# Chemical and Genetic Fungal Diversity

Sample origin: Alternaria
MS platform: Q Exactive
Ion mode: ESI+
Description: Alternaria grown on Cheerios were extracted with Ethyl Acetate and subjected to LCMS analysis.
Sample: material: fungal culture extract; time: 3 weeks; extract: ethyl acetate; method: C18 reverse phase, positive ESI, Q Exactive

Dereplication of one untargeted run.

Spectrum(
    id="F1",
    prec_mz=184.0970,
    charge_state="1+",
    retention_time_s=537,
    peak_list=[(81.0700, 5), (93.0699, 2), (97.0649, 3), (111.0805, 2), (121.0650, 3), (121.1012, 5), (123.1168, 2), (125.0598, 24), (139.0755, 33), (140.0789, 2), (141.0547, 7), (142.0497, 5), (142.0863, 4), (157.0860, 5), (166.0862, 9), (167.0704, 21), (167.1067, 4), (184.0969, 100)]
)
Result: Peaks explained: 139.0755 C8H11O2+, 125.0598 C7H9O2+. C9H14NO3+; most likely C9H13NO3 as [M+H]+. No structure assigned. Confidence 0.91.
Chance of each structure for C9H13NO3 [M+H]+: 3-Aipta, CC(=O)C1=C(O)C(C(C)C)NC1=O, p=15%; something else, p=85%

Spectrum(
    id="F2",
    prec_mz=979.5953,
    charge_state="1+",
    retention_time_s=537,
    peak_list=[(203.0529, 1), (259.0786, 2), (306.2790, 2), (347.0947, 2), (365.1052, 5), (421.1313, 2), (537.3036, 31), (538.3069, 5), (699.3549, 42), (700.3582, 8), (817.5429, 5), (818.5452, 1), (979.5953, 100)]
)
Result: Unknown.

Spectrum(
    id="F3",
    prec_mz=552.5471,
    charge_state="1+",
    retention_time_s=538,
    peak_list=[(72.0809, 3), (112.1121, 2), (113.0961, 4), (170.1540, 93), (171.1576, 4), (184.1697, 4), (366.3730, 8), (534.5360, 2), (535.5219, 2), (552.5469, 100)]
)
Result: Assigned ions: 366.3730 C24H48NO+, 184.1697 C11H22NO+, 170.1540 C10H20NO+, 113.0961 C7H13O+. C34H70N3O2+; most likely C34H69N3O2 as [M+H]+. No structure assigned. Confidence 0.81.
Chance of each structure for C34H69N3O2 [M+H]+: CCCCCCCCCCCCCCCCCCCC(=O)NCCCCNCCCNC(=O)CCCCCC (in silico), p=12%; something else, p=88%

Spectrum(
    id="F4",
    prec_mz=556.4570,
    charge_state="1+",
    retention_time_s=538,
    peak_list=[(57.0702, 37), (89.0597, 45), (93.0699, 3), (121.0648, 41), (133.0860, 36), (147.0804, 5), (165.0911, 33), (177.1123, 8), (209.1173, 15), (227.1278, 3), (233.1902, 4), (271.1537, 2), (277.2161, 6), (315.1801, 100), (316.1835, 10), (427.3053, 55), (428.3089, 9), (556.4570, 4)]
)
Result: C32H62NO6+; most likely C32H58O6 as [M+NH4]+. No structure assigned. Confidence 1.00.
Chance of each structure for C32H58O6 [M+NH4]+: CCCCCCCCOCCOCCOCCOCCOCCOc1ccc(C(C)(C)CC(C)(C)C)cc1 (in silico), p=8%; CCCCC(CC)COCCOCCOCCOCCOCCOc1ccc(C(C)(C)CC(C)(C)C)cc1 (in silico), p=3%; something else, p=89%

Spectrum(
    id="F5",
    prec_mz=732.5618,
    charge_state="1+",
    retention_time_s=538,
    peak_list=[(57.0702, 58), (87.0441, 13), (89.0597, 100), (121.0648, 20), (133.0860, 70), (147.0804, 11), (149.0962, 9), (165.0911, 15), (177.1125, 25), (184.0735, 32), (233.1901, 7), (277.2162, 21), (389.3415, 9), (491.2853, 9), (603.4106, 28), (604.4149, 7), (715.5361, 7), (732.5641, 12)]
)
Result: Fragments: 603.4106 C32H59O10+, 57.0702 C4H9+. Formula only (level 4): ion C40H78NO10+; adduct uncertain.

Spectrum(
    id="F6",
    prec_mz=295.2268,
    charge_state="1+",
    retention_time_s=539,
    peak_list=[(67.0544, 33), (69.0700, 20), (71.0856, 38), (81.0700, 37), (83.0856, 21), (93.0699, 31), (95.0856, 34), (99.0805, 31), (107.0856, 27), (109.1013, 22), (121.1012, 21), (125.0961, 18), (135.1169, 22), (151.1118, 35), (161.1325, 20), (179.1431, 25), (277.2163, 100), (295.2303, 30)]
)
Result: C18H31O3+; most likely C18H30O3 as [M+H]+. No structure assigned. Confidence 0.98.

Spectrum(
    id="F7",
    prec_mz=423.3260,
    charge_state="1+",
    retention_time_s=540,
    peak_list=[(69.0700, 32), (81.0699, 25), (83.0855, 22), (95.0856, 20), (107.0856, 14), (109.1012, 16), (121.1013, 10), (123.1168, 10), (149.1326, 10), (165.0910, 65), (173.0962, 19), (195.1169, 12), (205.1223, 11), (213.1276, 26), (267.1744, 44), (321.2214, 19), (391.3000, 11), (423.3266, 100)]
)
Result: Assigned ions: 267.1744 C19H23O+, 165.0910 C10H13O2+, 69.0700 C5H9+. Tentative composition C29H43O2+. Confidence 0.64.

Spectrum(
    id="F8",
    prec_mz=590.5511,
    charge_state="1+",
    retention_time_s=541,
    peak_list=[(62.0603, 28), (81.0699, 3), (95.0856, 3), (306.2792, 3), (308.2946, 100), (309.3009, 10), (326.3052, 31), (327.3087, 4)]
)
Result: Peaks explained: 326.3052 C20H40NO2+, 308.2946 C20H38NO+. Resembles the [M+H-H2O]+ spectrum of Cer 36:2;O2 (m/z 546.5245); the precursor differs by +C2H4O. Ion formula C38H72NO3+. The link is tentative.

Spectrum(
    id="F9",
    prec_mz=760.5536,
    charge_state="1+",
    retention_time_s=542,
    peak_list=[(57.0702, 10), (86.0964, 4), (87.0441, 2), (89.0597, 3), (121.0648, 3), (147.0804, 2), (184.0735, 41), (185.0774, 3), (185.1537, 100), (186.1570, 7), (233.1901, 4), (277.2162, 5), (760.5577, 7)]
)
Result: No confident match or formula.

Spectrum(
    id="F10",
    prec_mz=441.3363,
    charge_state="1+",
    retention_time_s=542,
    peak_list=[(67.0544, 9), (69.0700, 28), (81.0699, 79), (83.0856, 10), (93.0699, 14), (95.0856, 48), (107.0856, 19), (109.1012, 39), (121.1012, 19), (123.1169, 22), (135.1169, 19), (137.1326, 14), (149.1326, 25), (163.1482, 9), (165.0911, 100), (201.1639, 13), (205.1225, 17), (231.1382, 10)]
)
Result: Fragments: 109.1012 C8H13+, 95.0856 C7H11+, 81.0699 C6H9+. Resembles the [M+H]+ spectrum of Alpha-Boswellic acid (CC1(C)CCC2(C)CCC3(C)C(=CCC4C5(C)CCC(O)C(C)(C(=O)O)C5CCC43C)C2C1, m/z 457.3676); the precursor differs by -CH4. Formula C29H44O3, [M+H]+. Treat the relationship as a lead only.

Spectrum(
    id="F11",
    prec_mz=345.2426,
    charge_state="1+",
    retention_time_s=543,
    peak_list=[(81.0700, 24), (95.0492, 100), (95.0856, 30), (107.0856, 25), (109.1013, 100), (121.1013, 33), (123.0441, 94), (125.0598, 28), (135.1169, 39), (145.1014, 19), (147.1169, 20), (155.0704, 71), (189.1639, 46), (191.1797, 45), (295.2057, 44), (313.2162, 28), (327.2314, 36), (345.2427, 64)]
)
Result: Composition C22H33O3+; not identified further. Confidence 1.00.

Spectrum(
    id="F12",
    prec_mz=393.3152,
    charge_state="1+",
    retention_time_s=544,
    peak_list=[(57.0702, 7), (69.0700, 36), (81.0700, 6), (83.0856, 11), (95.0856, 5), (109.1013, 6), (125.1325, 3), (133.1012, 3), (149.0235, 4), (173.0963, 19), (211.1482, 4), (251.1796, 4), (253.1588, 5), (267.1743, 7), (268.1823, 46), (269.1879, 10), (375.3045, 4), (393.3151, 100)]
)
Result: Fragments: 267.1743 C19H23O+, 173.0963 C12H13O+, 83.0856 C6H11+, 69.0700 C5H9+. Composition C28H41O+; not identified further. Confidence 0.95.

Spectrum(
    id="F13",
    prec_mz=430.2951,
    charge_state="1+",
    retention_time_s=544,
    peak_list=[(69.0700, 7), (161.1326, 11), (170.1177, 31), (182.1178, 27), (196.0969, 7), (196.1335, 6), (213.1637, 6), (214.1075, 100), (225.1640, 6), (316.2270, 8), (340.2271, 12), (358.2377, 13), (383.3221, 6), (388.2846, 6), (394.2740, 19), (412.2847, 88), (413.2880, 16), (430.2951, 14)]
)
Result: Level 2: C26H39NO4 | [M+H]+ | CCC(C)c1c(O)c(C(=O)C2C3C(C)CC(C)CC3C=CC2C2(C)OC2C)c(O)n1C

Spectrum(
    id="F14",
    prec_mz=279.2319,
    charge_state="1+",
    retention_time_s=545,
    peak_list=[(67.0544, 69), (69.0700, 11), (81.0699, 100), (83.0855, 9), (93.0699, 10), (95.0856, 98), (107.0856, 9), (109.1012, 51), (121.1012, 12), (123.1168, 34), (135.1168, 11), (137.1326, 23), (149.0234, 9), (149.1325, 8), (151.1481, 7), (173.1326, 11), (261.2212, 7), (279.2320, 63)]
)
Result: Fragment formulas: 95.0856 C7H11+, 81.0699 C6H9+, 67.0544 C5H7+. Composition C18H31O2+; not identified further. Likely class: Fatty Acyls. Confidence 1.00.

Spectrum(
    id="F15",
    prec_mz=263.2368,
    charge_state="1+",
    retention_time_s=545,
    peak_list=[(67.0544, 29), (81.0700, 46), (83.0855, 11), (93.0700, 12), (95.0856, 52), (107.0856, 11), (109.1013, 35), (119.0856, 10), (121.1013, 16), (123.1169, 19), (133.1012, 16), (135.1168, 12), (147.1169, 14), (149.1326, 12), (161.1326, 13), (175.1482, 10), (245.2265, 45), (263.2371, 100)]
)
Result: Main product ions: 95.0856 C7H11+, 81.0700 C6H9+. Composition C18H31O+; not identified further. Likely class: Fatty Acyls. Possibly formed in the source. Confidence 1.00.

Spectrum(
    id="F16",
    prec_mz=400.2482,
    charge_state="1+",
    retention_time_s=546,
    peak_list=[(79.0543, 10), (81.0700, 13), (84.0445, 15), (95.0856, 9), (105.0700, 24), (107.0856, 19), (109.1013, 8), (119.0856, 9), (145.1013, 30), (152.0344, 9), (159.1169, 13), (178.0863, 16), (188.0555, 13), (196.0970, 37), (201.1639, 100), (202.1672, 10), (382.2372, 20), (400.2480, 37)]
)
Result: Neutral losses: H2O (water) to 382.2372. C24H33NO4, seen as [M+H]+. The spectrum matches Altersetin, CC1(C(O)=C2C(=O)C(C(C)O)N=C2O)C(C=CC=CC)C=CC2CC(C)CCC21 (MSI level 2). The spectrum does not separate it from CC=CC=CC1C=CC2CC(C)CCC2C1(C)C(=O)c1c(O)[nH]c(C(C)O)c1O.

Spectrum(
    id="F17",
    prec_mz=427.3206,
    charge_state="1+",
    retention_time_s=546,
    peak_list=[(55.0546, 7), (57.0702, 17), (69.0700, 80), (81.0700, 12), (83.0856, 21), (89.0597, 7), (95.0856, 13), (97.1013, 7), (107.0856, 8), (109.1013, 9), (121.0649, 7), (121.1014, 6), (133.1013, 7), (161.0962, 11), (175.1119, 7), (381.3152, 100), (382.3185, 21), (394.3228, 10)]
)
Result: Composition C28H43O3+; not identified further. Likely class: Steroids and steroid derivatives. Confidence 0.99.

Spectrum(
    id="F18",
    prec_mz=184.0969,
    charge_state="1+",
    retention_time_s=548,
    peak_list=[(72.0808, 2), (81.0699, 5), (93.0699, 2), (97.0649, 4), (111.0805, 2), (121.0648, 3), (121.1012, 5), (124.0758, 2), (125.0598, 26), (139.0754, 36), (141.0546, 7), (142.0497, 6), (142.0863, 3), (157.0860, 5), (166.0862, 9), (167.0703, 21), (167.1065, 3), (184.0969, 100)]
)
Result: C9H14NO3+; most likely C9H13NO3 as [M+H]+. No structure assigned. Confidence 0.91.
Chance of each structure for C9H13NO3 [M+H]+: 3-Aipta, CC(=O)C1=C(O)C(C(C)C)NC1=O, p=15%; something else, p=85%

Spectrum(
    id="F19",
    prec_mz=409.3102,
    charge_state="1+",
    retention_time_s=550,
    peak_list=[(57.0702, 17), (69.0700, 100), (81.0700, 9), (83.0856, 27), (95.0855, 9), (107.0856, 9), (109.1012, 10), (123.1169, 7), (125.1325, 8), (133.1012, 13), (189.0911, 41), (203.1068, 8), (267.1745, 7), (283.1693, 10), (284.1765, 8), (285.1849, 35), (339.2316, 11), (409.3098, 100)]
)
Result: C28H41O2+; most likely C28H40O2 as [M+H]+. No structure assigned. Likely class: Steroids and steroid derivatives. Confidence 0.82.
Chance of each structure for C28H40O2 [M+H]+: ganodesterone, CC(C)C(C)C=CC(C)C1CCC2C3=CC(=O)C4=CC(=O)CCC4(C)C3CCC21C, p=14%; CC(C)C(C)C=CC(C)C1CCC2C3=C(CCC21C)C1(C)CCC(=O)CC1=CC3=O (in silico), p=10%; something else, p=76%

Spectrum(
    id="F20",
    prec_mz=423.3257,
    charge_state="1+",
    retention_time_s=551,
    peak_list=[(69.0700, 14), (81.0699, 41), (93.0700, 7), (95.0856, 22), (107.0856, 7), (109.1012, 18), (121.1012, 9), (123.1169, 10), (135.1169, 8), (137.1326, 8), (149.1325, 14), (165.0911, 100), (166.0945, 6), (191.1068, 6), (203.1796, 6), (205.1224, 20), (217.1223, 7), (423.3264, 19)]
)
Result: Main product ions: 205.1224 C13H17O2+, 165.0911 C10H13O2+, 149.1325 C11H17+, 109.1012 C8H13+, 95.0856 C7H11+, 81.0699 C6H9+. Composition C29H43O2+; not identified further. Likely class: Prenol lipids. Confidence 1.00.
Chance of each structure: Vatiquinone, CC(C)=CCCC(C)=CCCC(C)=CCCC(C)(O)CCC1=C(C)C(=O)C(C)=C(C)C1=O as [M+H-H2O]+, p=30%; CC(C)=CCCC(C)=CC=CC(C)=CCCC1(C)CCc2c(C)c(O)c(C)c(C)c2O1 as [M+H]+, p=10%; something else, p=60%

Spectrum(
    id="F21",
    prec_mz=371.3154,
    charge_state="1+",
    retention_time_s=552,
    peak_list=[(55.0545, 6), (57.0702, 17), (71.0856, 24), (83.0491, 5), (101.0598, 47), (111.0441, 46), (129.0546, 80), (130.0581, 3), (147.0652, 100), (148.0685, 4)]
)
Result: Di(2-ethylhexyl) adipate, C22H42O4, [M+H]+, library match (level 2). SMILES CCCCC(CC)COC(=O)CCCCC(=O)OCC(CC)CCCC. Compound class: Lipids and lipid-like molecules / Fatty Acyls.

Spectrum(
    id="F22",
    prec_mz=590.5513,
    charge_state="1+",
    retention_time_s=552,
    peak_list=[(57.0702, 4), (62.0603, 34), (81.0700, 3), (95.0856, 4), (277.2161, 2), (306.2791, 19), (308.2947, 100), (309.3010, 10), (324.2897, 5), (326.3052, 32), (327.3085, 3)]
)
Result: Assigned ions: 326.3052 C20H40NO2+, 308.2947 C20H38NO+, 95.0856 C7H11+. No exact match. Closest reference: Cer 36:2;O2 ([M+H-H2O]+ 546.5245), shifted by +44.0262 (+C2H4O). Ion formula C38H72NO3+. The scaffold is a hypothesis.

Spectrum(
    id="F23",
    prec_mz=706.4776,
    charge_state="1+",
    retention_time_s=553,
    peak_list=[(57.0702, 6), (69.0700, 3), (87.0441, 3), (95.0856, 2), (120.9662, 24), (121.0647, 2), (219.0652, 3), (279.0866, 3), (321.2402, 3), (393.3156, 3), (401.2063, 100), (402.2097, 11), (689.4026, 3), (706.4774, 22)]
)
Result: No annotation.

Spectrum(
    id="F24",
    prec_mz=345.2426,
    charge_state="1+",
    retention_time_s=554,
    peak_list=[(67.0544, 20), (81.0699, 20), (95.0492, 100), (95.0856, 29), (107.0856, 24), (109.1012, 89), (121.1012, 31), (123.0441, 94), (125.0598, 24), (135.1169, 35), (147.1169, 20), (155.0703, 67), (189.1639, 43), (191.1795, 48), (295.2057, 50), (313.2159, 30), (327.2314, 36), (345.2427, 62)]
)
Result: Peaks explained: 123.0441 C7H7O2+, 109.1012 C8H13+, 95.0492 C6H7O+. Composition C22H33O3+; not identified further. Likely class: Prenol lipids. Confidence 1.00.

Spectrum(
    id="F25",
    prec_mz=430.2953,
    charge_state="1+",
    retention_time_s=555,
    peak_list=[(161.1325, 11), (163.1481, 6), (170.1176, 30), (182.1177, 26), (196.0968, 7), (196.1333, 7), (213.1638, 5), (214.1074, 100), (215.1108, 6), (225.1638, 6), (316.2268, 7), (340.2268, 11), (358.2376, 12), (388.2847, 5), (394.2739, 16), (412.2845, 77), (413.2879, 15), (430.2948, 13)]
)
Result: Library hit: CCC(C)c1c(O)c(C(=O)C2C3C(C)CC(C)CC3C=CC2C2(C)OC2C)c(O)n1C; C26H39NO4; [M+H]+.

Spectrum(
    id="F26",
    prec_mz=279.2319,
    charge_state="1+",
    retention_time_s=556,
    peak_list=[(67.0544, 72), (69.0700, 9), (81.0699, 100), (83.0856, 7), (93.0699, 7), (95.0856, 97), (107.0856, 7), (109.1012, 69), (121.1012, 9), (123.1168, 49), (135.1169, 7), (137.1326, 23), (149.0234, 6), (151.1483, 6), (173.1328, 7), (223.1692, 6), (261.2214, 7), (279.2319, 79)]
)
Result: Assigned ions: 95.0856 C7H11+, 81.0699 C6H9+. Composition C18H31O2+; not identified further. Likely class: Fatty Acyls. Confidence 1.00.

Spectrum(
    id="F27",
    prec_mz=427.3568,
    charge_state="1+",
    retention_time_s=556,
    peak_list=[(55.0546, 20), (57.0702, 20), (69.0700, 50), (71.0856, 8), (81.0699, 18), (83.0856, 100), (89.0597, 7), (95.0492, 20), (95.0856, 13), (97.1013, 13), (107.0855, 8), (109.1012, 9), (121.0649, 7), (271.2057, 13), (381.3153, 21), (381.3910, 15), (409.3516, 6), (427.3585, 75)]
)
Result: Fragment formulas: 83.0856 C6H11+, 69.0700 C5H9+. C29H47O2+; most likely C29H46O2 as [M+H]+. No structure assigned. Likely class: Steroids and steroid derivatives. Confidence 0.93.
Chance of each structure for C29H46O2 [M+H]+: 6-Hydroxystigmasta-4,22-dien-3-one, CCC(C=CC(C)C1CCC2C3CC(O)C4=CC(=O)CCC4(C)C3CCC12C)C(C)C, p=10%; 7-Oxostigmasterol, CCC(C=CC(C)C1CCC2C3C(=O)C=C4CC(O)CCC4(C)C3CCC12C)C(C)C, p=10%; CCC(C=CC(C)C1CCC2C3CC(=O)C4CC5OC5CC4(C)C3CCC12C)C(C)C, p=7%; CCC(C=CC(C)C1CCC2C3CC=C4CC(O)CC(=O)C4(C)C3CCC12C)C(C)C, p=4%; something else, p=69%

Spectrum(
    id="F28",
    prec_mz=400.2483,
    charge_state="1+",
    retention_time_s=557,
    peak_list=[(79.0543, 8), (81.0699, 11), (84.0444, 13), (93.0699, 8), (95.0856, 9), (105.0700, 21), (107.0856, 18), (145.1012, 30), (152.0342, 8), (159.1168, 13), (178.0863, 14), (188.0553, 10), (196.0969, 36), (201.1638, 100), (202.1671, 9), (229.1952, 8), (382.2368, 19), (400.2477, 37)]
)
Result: Fragments: 201.1638 C15H21+, 196.0969 C10H14NO3+, 145.1012 C11H13+, 105.0700 C8H9+. Tentative: Altersetin (C24H33NO4, [M+H]+), CC=CC=CC1C=CC2CC(C)CCC2C1(C)C(O)=C1C(=O)C(C(C)O)N=C1O, or a close isomer. Alternative with the same formula: CC=CC=CC1C=CC2CC(C)CCC2C1(C)C(=O)c1c(O)[nH]c(C(C)O)c1O.

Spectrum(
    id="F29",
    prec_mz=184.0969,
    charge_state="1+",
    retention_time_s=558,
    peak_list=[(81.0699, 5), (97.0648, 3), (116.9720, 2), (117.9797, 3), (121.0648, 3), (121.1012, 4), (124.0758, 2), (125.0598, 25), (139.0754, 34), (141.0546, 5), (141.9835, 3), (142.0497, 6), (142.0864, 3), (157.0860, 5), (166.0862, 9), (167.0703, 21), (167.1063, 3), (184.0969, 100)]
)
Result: Composition C9H14NO3+; not identified further. Confidence 0.99.
